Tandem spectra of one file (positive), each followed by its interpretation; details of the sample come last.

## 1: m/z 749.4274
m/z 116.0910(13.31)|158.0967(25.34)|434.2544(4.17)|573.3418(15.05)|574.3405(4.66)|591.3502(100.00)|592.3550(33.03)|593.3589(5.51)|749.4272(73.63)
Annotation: C43H54FN8O3+ fits the precursor and fragments; [M+H]+ of C43H53FN8O3. Structure not assigned. RT = 16 s

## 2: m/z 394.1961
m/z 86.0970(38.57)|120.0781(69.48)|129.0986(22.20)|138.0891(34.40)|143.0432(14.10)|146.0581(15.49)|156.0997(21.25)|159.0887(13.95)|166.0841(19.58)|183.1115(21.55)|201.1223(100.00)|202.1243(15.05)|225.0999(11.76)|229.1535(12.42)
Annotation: C19H28N3O6+; most likely C19H27N3O6 as [M+H]+. No structure assigned. Confidence 0.91. RT = 225 s.
Ranked candidates for C19H27N3O6 [M+H]+: Glu-Val-Phe, CC(C)C(NC(=O)C(N)CCC(=O)O)C(=O)NC(Cc1ccccc1)C(=O)O 14%; Asp-Leu-Phe, CC(C)CC(NC(=O)C(N)CC(=O)O)C(=O)NC(Cc1ccccc1)C(=O)O 10%; Leu-Asp-Phe, CC(C)CC(N)C(=O)NC(CC(=O)O)C(=O)NC(Cc1ccccc1)C(=O)O 9%; Asp-Ile-Phe, CCC(C)C(NC(=O)C(N)CC(=O)O)C(=O)NC(Cc1ccccc1)C(=O)O 8%; something else 59%

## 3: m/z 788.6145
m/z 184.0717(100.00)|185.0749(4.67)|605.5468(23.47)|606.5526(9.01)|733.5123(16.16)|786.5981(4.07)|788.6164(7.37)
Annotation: C44H87NO8P+; most likely C44H86NO8P as [M+H]+. No structure assigned. Confidence 0.96. RT = 542 s

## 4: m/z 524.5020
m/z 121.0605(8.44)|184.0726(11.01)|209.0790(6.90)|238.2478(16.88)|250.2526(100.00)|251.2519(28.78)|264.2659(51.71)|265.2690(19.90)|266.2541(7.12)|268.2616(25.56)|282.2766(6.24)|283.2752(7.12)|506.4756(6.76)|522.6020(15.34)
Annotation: [M+H]+ of Cer 33:1;O2, C33H65NO3 (rule-based lipid annotation). RT = 716 s

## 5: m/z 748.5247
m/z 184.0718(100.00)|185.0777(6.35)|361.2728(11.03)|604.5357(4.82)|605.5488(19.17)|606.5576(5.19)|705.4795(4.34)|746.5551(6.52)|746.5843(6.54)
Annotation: Best ion formula, uncertain: C43H75NO7P+. Class: Glycerophospholipids. Confidence 0.75. RT = 755 s

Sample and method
Sample origin: Homo sapiens
MS platform: maXis
Preparation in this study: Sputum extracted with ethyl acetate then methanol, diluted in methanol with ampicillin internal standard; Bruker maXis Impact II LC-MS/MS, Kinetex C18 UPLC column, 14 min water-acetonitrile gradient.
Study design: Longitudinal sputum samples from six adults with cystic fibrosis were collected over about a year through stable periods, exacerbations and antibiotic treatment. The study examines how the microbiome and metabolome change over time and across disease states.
Sample metadata: method: Bruker maXis Impact II, C18 reversed-phase LC-MS/MS; clinical group: cystic fibrosis; material: sputum; extract: ethyl acetate and methanol
Title: Longitudinal CF Sputum Samples
Repository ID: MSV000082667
